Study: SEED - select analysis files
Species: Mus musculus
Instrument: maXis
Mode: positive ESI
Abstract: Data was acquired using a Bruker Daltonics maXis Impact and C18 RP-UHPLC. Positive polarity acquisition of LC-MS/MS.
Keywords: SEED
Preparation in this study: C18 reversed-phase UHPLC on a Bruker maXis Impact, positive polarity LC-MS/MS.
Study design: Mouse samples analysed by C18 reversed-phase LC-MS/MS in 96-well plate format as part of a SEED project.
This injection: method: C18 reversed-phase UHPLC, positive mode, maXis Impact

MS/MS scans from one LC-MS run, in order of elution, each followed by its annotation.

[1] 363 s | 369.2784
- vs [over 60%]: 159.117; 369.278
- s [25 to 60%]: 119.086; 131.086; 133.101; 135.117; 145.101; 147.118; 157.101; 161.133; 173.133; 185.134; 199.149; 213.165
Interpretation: Ion formula C25H37O2+; adduct and structure open. Class: Steroids and steroid derivatives.
Peak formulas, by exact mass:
369.278 = precursor
213.165 = C16H21+
185.134 = C14H17+
173.133 = C13H17+
161.133 = C12H17+
159.117 = C12H15+
157.101 = C12H13+
147.118 = C11H15+
145.101 = C11H13+
135.117 = C10H15+
133.101 = C10H13+
131.086 = C10H11+
119.086 = C9H11+

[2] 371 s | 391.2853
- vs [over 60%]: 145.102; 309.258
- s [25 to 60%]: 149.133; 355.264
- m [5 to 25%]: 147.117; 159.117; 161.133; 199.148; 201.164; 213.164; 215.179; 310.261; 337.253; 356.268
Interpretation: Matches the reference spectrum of 12-Ketolithocholic acid. Formula C24H38O4, ion [M+H]+, structure C12(C)CCC(O)CC1CCC1C2CC(=O)C2(C)C(C(C)CCC(=O)O)CCC12. Regioisomers cannot be ruled out by MS2.
Peak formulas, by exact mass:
355.264 = C24H35O2+ (2 H2O lost)
337.253 = C24H33O+ (3 H2O lost)
309.258 = C23H33+ (CH6O4 lost)
215.179 = C16H23+
213.164 = C16H21+
201.164 = C15H21+
199.148 = C15H19+
161.133 = C12H17+
159.117 = C12H15+
149.133 = C11H17+
147.117 = C11H15+
145.102 = C11H13+

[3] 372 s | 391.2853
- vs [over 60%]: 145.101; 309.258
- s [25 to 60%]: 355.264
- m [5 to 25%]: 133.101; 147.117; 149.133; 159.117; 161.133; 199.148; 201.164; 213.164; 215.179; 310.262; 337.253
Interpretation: [M+H]+, C24H38O4, CC(CCC(=O)O)C1CCC2C3CCC4CC(O)CCC4(C)C3CC(=O)C12C, 12-Ketolithocholic acid [level 2].
Peak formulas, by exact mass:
355.264 = C24H35O2+ (2 H2O lost)
337.253 = C24H33O+ (3 H2O lost)
309.258 = C23H33+ (CH6O4 lost)
215.179 = C16H23+
213.164 = C16H21+
201.164 = C15H21+
199.148 = C15H19+
161.133 = C12H17+
159.117 = C12H15+
149.133 = C11H17+
147.117 = C11H15+
145.101 = C11H13+
133.101 = C10H13+

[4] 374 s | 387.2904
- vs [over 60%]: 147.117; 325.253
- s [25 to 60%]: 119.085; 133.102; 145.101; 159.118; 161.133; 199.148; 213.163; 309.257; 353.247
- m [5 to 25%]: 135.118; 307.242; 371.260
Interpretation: Ion formula C25H39O3+; adduct and structure open.
Peak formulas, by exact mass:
371.260 = C24H35O3+ (CH4 lost)
353.247 = C24H33O2+ (CH6O lost)
325.253 = C23H33O+ (C2H6O2 lost)
309.257 = C23H33+ (C2H6O3 lost)
307.242 = C23H31+ (C2H8O3 lost)
213.163 = C16H21+
199.148 = C15H19+
161.133 = C12H17+
159.118 = C12H15+
147.117 = C11H15+
145.101 = C11H13+
135.118 = C10H15+
133.102 = C10H13+
119.085 = C9H11+

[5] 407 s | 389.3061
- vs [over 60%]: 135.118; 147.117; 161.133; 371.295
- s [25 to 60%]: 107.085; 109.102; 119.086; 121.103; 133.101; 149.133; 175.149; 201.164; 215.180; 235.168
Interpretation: Ion formula C25H41O3+; adduct and structure open.
Peak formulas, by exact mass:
371.295 = C25H39O2+ (H2O lost)
215.180 = C16H23+
201.164 = C15H21+
175.149 = C13H19+
161.133 = C12H17+
149.133 = C11H17+
147.117 = C11H15+
135.118 = C10H15+
133.101 = C10H13+
119.086 = C9H11+
109.102 = C8H13+
107.085 = C8H11+
Possible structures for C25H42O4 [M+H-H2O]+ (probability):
Methyl Deoxycholate, COC(=O)CCC(C)C1CCC2C3CCC4CC(O)CCC4(C)C3CC(O)C12C (0.23)
COC1CCC2(C)C(CCC3C2CC(O)C2(C)C(C(C)CCC(=O)O)CCC32)C1 (0.03)
none of these (0.74)

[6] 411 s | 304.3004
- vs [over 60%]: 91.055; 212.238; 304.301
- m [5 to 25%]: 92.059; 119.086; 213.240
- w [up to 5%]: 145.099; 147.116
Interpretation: [M]+ of C21H38N: Benzododecinium, CCCCCCCCCCCC[N+](C)(C)Cc1ccccc1, or an isomer much like it.
Peak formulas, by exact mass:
304.301 = precursor
212.238 = C14H30N+ (C7H8 lost)
147.116 = C11H15+
119.086 = C9H11+
91.055 = C7H7+
Possible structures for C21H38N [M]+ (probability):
Benzododecinium, CCCCCCCCCCCC[N+](C)(C)Cc1ccccc1 (0.95)
none of these (0.05)

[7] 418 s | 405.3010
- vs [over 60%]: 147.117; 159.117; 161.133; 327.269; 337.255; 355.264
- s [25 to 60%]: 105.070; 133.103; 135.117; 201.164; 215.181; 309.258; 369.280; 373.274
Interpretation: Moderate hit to methyl (3alpha)-3-hydroxy-12-oxocholan-24-oate, C12CCC(C(C)CCC(=O)OC)C1(C)C(=O)CC1C2CCC2CC(O)CCC21C; C25H40O4 as [M+H]+. The formula is firmer than the structure.
Peak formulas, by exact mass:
373.274 = C24H37O3+ (CH4O lost)
369.280 = C25H37O2+ (2 H2O lost)
355.264 = C24H35O2+ (CH6O2 lost)
327.269 = C23H35O+ (C2H6O3 lost)
309.258 = C23H33+ (C2H8O4 lost)
201.164 = C15H21+
161.133 = C12H17+
159.117 = C12H15+
147.117 = C11H15+
135.117 = C10H15+
105.070 = C8H9+

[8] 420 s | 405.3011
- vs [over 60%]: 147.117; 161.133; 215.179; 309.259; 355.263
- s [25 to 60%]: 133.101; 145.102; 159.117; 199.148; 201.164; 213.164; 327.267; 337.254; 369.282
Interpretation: Level 3: C25H40O4 | [M+H]+ | methyl (3alpha)-3-hydroxy-12-oxocholan-24-oate or isomer | COC(=O)CCC(C)C1CCC2C3CCC4CC(O)CCC4(C)C3CC(=O)C12C.
Peak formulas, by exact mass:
355.263 = C24H35O2+ (CH6O2 lost)
337.254 = C24H33O+ (CH8O3 lost)
309.259 = C23H33+ (C2H8O4 lost)
215.179 = C16H23+
213.164 = C16H21+
201.164 = C15H21+
199.148 = C15H19+
161.133 = C12H17+
159.117 = C12H15+
147.117 = C11H15+
145.102 = C11H13+
133.101 = C10H13+

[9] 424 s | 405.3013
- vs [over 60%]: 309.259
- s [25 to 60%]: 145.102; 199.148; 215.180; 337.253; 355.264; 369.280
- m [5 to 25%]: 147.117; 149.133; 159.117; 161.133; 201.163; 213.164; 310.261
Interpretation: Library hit: methyl (3alpha)-3-hydroxy-12-oxocholan-24-oate; C25H40O4; [M+H]+; COC(=O)CCC(C)C1CCC2C3CCC4CC(O)CCC4(C)C3CC(=O)C12C.
Peak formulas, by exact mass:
369.280 = C25H37O2+ (2 H2O lost)
355.264 = C24H35O2+ (CH6O2 lost)
337.253 = C24H33O+ (CH8O3 lost)
309.259 = C23H33+ (C2H8O4 lost)
215.180 = C16H23+
213.164 = C16H21+
201.163 = C15H21+
199.148 = C15H19+
161.133 = C12H17+
159.117 = C12H15+
149.133 = C11H17+
147.117 = C11H15+
145.102 = C11H13+

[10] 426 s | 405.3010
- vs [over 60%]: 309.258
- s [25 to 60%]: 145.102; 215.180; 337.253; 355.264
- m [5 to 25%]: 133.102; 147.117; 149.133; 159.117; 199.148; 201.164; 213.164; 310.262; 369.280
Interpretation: Neutral formula C25H40O4 ([M+H]+); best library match methyl (3alpha)-3-hydroxy-12-oxocholan-24-oate, SMILES COC(=O)CCC(C)C1CCC2C3CCC4CC(O)CCC4(C)C3CC(=O)C12C.
Peak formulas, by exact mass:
369.280 = C25H37O2+ (2 H2O lost)
355.264 = C24H35O2+ (CH6O2 lost)
337.253 = C24H33O+ (CH8O3 lost)
309.258 = C23H33+ (C2H8O4 lost)
215.180 = C16H23+
213.164 = C16H21+
201.164 = C15H21+
199.148 = C15H19+
159.117 = C12H15+
149.133 = C11H17+
147.117 = C11H15+
145.102 = C11H13+
133.102 = C10H13+

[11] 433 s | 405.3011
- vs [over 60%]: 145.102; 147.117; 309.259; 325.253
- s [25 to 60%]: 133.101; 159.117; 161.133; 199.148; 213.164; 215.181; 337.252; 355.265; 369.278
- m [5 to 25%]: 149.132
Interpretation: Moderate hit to methyl (3alpha)-3-hydroxy-12-oxocholan-24-oate, COC(=O)CCC(C)C1CCC2C3CCC4CC(O)CCC4(C)C3CC(=O)C12C; C25H40O4 as [M+H]+. The formula is firmer than the structure.
Peak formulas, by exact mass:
369.278 = C25H37O2+ (2 H2O lost)
355.265 = C24H35O2+ (CH6O2 lost)
337.252 = C24H33O+ (CH8O3 lost)
309.259 = C23H33+ (C2H8O4 lost)
213.164 = C16H21+
199.148 = C15H19+
161.133 = C12H17+
159.117 = C12H15+
149.132 = C11H17+
147.117 = C11H15+
145.102 = C11H13+
133.101 = C10H13+

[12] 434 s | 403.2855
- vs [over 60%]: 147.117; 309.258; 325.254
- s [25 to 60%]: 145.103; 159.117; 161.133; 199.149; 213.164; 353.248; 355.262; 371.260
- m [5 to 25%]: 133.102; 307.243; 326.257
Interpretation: Level 3: related to the [M+H]+ ion of methyl (3alpha)-3-hydroxy-12-oxocholan-24-oate, COC(=O)CCC(C)C1CCC2C3CCC4CC(O)CCC4(C)C3CC(=O)C12C, with -H2 (-2.0157 Da). That gives C25H38O4 ([M+H]+). The link is tentative.
Peak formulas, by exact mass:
371.260 = C24H35O3+ (CH4O lost)
353.248 = C24H33O2+ (CH6O2 lost)
325.254 = C23H33O+ (C2H6O3 lost)
309.258 = C23H33+ (C2H6O4 lost)
307.243 = C23H31+ (C2H8O4 lost)
213.164 = C16H21+
199.149 = C15H19+
161.133 = C12H17+
159.117 = C12H15+
147.117 = C11H15+
133.102 = C10H13+

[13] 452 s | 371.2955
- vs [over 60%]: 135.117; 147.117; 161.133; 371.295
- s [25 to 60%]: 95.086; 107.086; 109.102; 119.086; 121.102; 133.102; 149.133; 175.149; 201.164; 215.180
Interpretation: Ion formula C25H39O2+; adduct and structure open.
Peak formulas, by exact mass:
371.295 = precursor
215.180 = C16H23+
201.164 = C15H21+
175.149 = C13H19+
161.133 = C12H17+
149.133 = C11H17+
147.117 = C11H15+
135.117 = C10H15+
133.102 = C10H13+
121.102 = C9H13+
119.086 = C9H11+
109.102 = C8H13+
107.086 = C8H11+
95.086 = C7H11+

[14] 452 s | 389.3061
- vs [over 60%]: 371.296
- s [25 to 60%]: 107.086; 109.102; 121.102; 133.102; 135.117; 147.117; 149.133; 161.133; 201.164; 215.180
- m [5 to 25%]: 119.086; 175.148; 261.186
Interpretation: Ion formula C25H41O3+; adduct and structure open.
Peak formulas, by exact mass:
371.296 = C25H39O2+ (H2O lost)
261.186 = C17H25O2+
215.180 = C16H23+
201.164 = C15H21+
175.148 = C13H19+
161.133 = C12H17+
149.133 = C11H17+
147.117 = C11H15+
135.117 = C10H15+
133.102 = C10H13+
121.102 = C9H13+
119.086 = C9H11+
109.102 = C8H13+
107.086 = C8H11+
Possible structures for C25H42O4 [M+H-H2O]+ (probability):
Methyl Deoxycholate, COC(=O)CCC(C)C1CCC2C3CCC4CC(O)CCC4(C)C3CC(O)C12C (0.23)
COC1CCC2(C)C(CCC3C2CC(O)C2(C)C(C(C)CCC(=O)O)CCC32)C1 (0.03)
none of these (0.74)

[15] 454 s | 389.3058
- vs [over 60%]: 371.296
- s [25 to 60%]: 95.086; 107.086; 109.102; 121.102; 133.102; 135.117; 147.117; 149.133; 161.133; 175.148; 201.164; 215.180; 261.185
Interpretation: Ion formula C25H41O3+; adduct and structure open.
Peak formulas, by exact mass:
371.296 = C25H39O2+ (H2O lost)
261.185 = C17H25O2+
215.180 = C16H23+
201.164 = C15H21+
175.148 = C13H19+
161.133 = C12H17+
149.133 = C11H17+
147.117 = C11H15+
135.117 = C10H15+
133.102 = C10H13+
121.102 = C9H13+
109.102 = C8H13+
107.086 = C8H11+
95.086 = C7H11+
Possible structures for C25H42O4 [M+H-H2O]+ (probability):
Methyl Deoxycholate, COC(=O)CCC(C)C1CCC2C3CCC4CC(O)CCC4(C)C3CC(O)C12C (0.23)
COC1CCC2(C)C(CCC3C2CC(O)C2(C)C(C(C)CCC(=O)O)CCC32)C1 (0.03)
none of these (0.74)

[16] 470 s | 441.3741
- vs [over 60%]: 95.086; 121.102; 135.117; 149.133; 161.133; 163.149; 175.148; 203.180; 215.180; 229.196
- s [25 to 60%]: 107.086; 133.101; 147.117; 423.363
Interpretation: Soyaspongenol C, C30H48O2, [M+H]+, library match (level 2). SMILES CC1(C)C=CC2(C)CCC3(C)C(=CCC4C5(C)CCC(O)C(C)(CO)C5CCC43C)C2C1 A positional isomer or stereoisomer could give the same spectrum.
Peak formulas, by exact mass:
423.363 = C30H47O+ (H2O lost)
229.196 = C17H25+
215.180 = C16H23+
203.180 = C15H23+
175.148 = C13H19+
163.149 = C12H19+
161.133 = C12H17+
149.133 = C11H17+
147.117 = C11H15+
135.117 = C10H15+
133.101 = C10H13+
121.102 = C9H13+
107.086 = C8H11+
95.086 = C7H11+

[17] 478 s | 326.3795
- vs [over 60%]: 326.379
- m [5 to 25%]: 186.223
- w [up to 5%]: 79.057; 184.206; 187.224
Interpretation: [M]+ of C22H48N: Didecyl-dimethylammonium, CCCCCCCCCC[N+](C)(C)CCCCCCCCCC, or an isomer much like it.
Peak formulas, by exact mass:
326.379 = precursor
186.223 = C12H28N+
184.206 = C12H26N+
Possible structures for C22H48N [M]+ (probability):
Didecyl-dimethylammonium, CCCCCCCCCC[N+](C)(C)CCCCCCCCCC (0.96)
none of these (0.04)

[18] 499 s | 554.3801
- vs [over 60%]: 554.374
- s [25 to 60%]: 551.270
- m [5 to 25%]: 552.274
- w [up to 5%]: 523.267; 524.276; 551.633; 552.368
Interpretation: Unknown.

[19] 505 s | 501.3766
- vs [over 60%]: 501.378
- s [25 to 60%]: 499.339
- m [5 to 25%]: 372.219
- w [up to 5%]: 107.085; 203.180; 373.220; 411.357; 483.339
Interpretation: No confident match or formula.

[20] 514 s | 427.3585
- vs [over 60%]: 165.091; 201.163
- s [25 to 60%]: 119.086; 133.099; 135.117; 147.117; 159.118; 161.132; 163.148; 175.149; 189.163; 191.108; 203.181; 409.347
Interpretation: Ion formula C29H47O2+; adduct and structure open.
Peak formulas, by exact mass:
409.347 = C29H45O+ (H2O lost)
201.163 = C15H21+
191.108 = C12H15O2+
189.163 = C14H21+
175.149 = C13H19+
165.091 = C10H13O2+
163.148 = C12H19+
161.132 = C12H17+
159.118 = C12H15+
147.117 = C11H15+
135.117 = C10H15+
119.086 = C9H11+
